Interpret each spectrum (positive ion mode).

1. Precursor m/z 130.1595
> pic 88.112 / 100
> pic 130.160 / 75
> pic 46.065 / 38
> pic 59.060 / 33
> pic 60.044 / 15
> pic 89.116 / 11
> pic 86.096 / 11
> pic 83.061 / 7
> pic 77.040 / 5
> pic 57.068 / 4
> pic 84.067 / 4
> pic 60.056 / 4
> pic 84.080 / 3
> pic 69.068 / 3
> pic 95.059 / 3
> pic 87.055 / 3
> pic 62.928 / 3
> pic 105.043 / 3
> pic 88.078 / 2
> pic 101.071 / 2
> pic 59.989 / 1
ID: Composition C8H20N+; not identified further. Class: Organonitrogen compounds. Retention time: 1535 s.
Peak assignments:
  46.065 C2H8N+ (loss of C6H12)
  86.096 C5H12N+ (loss of C3H8)
  88.112 C5H14N+ (loss of C3H6)
  130.160 C8H20N+ precursor

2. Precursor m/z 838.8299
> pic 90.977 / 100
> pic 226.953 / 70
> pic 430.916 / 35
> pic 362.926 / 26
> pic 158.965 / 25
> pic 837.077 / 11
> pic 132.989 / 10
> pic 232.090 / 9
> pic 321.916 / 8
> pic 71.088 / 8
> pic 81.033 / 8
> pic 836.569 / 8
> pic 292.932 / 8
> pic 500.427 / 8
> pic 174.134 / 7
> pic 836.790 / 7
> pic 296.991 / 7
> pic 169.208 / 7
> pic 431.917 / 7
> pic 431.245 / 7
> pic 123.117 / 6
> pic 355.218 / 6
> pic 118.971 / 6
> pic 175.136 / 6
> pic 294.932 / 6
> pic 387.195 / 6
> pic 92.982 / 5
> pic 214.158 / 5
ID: Unassigned. Retention time: 1536 s.

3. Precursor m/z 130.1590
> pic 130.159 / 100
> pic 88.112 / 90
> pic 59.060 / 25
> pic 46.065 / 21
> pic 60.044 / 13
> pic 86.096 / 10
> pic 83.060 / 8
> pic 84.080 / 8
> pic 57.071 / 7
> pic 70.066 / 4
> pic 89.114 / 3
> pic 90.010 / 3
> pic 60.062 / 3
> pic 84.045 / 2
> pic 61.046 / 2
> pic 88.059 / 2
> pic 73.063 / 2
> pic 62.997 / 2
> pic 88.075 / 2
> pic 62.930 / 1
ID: Composition C8H20N+; not identified further. Class: Organonitrogen compounds. Retention time: 1536 s.
Peak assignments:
  46.065 C2H8N+ (loss of C6H12)
  57.071 C4H9+ (loss of C4H11N)
  86.096 C5H12N+ (loss of C3H8)
  88.112 C5H14N+ (loss of C3H6)
  130.159 C8H20N+ precursor

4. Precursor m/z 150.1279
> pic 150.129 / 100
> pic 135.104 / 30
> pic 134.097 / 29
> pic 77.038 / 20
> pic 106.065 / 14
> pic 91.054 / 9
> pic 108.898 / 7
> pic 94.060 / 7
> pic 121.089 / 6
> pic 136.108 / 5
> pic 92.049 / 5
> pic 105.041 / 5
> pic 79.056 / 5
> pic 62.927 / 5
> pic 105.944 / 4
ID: Composition C10H16N+; not identified further. Retention time: 1537 s.
Peak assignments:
  77.038 C6H5+ (loss of C4H11N)
  91.054 C7H7+ (loss of C3H9N)
  92.049 C6H6N+ (loss of C4H10)
  106.065 C7H8N+ (loss of C3H8)
  121.089 C8H11N+•
  134.097 C9H12N+ (loss of CH4)
  135.104 C9H13N+•
  150.129 C10H16N+ precursor

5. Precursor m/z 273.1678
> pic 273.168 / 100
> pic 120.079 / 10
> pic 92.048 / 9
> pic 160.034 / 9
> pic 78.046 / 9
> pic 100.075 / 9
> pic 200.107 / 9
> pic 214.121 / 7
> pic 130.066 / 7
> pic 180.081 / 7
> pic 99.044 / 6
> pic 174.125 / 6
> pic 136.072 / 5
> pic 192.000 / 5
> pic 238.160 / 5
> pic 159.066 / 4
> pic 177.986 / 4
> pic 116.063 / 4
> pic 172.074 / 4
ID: Not annotated. Retention time: 1539 s.

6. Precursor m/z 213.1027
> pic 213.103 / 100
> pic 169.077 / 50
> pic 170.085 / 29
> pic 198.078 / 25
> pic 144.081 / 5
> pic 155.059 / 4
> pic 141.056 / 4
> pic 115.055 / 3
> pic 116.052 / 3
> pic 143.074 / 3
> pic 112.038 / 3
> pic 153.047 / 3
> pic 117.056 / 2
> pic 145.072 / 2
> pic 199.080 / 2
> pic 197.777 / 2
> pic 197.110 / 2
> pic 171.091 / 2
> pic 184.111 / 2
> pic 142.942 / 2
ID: C13H12N2O, seen as [M+H]+. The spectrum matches Harmine, COc1ccc2c(c1)[nH]c1c(C)nccc12 (MSI level 2). (Alkaloids and derivatives > Harmala alkaloids). Retention time: 1539 s.
Peak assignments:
  115.055 C9H7+ (loss of C4H6N2O)
  144.081 C10H10N+ (loss of C3H3NO)
  169.077 C11H9N2+ (loss of C2H4O)
  170.085 C11H10N2+•
  198.078 C12H10N2O+•
  213.103 C13H13N2O+ precursor

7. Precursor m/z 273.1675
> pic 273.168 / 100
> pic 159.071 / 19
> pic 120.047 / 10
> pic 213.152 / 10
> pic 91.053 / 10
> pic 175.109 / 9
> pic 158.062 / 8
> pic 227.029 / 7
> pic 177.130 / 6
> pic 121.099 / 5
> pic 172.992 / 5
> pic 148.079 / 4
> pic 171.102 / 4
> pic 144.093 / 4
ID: Unknown. Retention time: 1540 s.

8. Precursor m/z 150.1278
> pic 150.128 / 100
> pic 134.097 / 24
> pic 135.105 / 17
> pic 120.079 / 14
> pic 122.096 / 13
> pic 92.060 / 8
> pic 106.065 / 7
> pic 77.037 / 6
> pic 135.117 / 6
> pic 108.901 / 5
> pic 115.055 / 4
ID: Composition C10H16N+; not identified further. Retention time: 1540 s.
Peak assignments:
  106.065 C7H8N+ (loss of C3H8)
  122.096 C8H12N+ (loss of C2H4)
  134.097 C9H12N+ (loss of CH4)
  135.105 C9H13N+•
  150.128 C10H16N+ precursor

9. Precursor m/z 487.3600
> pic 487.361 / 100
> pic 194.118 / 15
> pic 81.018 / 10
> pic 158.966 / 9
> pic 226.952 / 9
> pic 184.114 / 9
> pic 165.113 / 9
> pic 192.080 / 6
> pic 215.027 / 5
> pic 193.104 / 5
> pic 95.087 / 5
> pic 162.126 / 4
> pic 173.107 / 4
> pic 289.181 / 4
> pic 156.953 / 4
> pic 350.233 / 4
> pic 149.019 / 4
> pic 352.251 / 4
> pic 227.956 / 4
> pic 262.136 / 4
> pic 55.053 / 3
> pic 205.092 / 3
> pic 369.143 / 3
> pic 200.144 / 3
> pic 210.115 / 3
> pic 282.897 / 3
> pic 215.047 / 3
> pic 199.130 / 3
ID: No confident match or formula. Retention time: 1541 s.

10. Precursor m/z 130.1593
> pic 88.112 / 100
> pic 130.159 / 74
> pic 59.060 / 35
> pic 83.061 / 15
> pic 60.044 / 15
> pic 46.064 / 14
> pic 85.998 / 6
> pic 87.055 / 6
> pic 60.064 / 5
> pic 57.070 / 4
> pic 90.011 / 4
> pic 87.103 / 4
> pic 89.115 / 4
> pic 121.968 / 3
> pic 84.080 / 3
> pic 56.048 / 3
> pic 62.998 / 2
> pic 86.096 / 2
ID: Composition C8H20N+; not identified further. Class: Organonitrogen compounds. Retention time: 1547 s.
Peak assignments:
  57.070 C4H9+ (loss of C4H11N)
  88.112 C5H14N+ (loss of C3H6)
  130.159 C8H20N+ precursor

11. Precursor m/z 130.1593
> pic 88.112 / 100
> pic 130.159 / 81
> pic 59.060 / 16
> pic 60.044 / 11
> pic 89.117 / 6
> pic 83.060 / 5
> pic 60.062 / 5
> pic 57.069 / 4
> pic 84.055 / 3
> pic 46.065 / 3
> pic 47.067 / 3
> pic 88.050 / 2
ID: Composition C8H20N+; not identified further. Class: Organonitrogen compounds. Retention time: 1548 s.
Peak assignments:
  88.112 C5H14N+ (loss of C3H6)
  130.159 C8H20N+ precursor

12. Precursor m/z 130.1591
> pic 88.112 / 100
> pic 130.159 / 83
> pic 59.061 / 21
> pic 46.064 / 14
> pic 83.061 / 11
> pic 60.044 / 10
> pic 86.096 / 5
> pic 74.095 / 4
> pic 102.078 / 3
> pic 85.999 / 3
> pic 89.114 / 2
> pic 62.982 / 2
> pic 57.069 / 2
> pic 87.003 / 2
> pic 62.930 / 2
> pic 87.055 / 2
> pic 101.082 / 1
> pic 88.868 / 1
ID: Composition C8H20N+; not identified further. Class: Organonitrogen compounds. Retention time: 1549 s.
Peak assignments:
  46.064 C2H8N+ (loss of C6H12)
  86.096 C5H12N+ (loss of C3H8)
  88.112 C5H14N+ (loss of C3H6)
  130.159 C8H20N+ precursor

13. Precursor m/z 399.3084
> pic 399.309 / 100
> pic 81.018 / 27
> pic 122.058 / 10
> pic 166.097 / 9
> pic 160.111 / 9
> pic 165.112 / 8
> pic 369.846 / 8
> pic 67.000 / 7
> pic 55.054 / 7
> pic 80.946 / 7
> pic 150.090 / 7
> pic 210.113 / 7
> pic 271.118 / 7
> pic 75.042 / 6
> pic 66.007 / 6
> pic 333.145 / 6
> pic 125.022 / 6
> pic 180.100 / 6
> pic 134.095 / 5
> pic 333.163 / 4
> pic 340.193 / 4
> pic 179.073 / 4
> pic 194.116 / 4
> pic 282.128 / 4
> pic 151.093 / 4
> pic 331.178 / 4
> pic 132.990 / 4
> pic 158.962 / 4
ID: Not annotated. Retention time: 1549 s.

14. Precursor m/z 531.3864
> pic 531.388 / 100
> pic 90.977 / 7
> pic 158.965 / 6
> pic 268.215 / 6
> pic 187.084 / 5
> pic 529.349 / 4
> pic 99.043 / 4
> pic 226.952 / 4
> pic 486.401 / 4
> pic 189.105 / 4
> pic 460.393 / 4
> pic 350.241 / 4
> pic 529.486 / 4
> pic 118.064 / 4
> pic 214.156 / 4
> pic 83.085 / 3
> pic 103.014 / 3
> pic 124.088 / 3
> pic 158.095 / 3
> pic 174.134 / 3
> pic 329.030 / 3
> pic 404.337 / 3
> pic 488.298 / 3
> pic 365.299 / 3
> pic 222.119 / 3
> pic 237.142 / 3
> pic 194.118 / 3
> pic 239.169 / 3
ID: No annotation. Retention time: 1550 s.

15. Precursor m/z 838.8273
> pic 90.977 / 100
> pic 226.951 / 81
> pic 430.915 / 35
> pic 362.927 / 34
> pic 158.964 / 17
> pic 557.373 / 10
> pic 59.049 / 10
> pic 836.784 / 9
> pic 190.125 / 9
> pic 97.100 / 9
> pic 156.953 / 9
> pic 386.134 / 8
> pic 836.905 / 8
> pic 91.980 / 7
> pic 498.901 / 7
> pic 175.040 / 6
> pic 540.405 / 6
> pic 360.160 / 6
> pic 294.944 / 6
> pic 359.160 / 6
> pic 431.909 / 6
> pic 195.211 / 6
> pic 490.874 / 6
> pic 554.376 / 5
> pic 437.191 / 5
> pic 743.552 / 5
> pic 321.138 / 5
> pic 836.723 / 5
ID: No confident match or formula. Retention time: 1551 s.

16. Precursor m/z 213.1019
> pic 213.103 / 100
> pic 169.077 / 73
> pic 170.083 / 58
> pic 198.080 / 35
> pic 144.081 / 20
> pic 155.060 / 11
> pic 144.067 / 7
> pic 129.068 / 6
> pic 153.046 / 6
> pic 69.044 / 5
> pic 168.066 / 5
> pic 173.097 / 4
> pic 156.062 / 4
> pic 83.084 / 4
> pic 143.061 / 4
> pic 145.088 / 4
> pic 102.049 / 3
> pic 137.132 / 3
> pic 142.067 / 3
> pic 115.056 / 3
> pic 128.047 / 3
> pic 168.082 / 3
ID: Level 2: Harmine | C13H12N2O | [M+H]+ | COc1ccc2c(c1)[nH]c1c(C)nccc12. Belongs to Alkaloids and derivatives / Harmala alkaloids. Retention time: 1553 s.
Peak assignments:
  144.081 C10H10N+ (loss of C3H3NO)
  155.060 C10H7N2+ (loss of C3H6O)
  169.077 C11H9N2+ (loss of C2H4O)
  170.083 C11H10N2+•
  198.080 C12H10N2O+•
  213.103 C13H13N2O+ precursor

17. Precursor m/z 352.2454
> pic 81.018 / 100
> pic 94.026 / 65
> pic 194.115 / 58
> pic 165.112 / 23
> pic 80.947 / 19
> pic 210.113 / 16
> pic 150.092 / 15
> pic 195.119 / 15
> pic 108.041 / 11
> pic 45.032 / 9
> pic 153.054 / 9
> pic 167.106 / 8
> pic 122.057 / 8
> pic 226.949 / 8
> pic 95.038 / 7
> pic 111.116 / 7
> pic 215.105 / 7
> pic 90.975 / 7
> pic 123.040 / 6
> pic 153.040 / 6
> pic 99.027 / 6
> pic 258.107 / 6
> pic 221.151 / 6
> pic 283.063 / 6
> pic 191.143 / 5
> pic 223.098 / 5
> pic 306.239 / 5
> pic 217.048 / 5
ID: Not annotated. Retention time: 1556 s.

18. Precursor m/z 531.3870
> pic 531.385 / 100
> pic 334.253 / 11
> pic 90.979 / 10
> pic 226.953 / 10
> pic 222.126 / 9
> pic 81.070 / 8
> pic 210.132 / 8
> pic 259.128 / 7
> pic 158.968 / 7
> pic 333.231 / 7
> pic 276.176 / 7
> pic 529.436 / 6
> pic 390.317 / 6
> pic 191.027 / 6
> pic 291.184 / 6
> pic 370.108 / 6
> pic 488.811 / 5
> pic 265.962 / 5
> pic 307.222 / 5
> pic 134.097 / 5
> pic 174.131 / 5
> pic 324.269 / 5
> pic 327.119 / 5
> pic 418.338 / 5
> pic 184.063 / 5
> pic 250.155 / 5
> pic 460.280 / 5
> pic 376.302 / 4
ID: Unassigned. Retention time: 1556 s.

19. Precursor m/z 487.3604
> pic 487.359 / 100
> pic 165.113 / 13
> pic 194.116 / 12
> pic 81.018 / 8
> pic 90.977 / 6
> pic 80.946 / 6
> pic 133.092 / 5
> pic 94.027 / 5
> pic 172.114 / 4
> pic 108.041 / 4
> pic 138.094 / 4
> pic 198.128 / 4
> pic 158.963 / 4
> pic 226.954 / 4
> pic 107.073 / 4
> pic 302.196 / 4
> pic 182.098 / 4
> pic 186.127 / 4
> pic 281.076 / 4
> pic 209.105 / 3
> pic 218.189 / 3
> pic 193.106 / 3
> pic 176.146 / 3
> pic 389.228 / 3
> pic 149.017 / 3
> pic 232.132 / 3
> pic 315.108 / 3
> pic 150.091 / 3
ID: Unknown. Retention time: 1557 s.

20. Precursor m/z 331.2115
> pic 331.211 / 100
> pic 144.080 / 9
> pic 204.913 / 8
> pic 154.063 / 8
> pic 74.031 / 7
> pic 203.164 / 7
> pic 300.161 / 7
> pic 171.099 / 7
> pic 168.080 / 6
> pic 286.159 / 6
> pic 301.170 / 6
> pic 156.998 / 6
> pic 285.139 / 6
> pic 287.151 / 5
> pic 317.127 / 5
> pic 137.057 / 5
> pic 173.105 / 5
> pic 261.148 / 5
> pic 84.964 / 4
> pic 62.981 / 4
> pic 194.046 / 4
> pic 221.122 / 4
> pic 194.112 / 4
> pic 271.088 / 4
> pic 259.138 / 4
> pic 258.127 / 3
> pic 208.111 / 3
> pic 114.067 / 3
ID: Not annotated. Retention time: 1559 s.

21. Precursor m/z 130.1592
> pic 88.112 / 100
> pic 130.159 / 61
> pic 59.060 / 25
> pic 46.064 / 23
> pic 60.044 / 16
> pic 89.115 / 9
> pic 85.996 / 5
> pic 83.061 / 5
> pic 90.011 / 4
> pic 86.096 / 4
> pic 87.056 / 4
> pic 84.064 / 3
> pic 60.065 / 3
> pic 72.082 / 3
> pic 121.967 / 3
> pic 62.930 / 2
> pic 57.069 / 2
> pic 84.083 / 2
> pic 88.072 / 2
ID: Composition C8H20N+; not identified further. Class: Organonitrogen compounds. Retention time: 1560 s.
Peak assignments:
  46.064 C2H8N+ (loss of C6H12)
  88.112 C5H14N+ (loss of C3H6)
  130.159 C8H20N+ precursor

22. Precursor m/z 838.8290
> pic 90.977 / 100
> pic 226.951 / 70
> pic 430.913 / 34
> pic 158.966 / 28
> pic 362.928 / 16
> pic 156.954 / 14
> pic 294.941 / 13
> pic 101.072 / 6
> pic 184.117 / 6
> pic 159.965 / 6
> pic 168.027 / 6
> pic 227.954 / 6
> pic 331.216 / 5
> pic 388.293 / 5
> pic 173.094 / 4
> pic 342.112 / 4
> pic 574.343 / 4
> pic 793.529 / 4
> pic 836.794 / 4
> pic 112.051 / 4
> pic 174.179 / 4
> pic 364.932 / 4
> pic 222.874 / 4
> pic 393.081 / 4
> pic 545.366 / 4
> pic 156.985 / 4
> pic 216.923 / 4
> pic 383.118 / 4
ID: Unassigned. Retention time: 1561 s.

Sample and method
Source: Pseudomonas aeruginosa
Mass spectrometer: timsTOF Pro
This injection: time: grown to OD600 about 2; extract: methanol; medium: LB medium; strain: isolate ESP058; material: bacterial cell pellet; method: reversed-phase C18 LC-MS, ESI positive, timsTOF Pro
Dataset: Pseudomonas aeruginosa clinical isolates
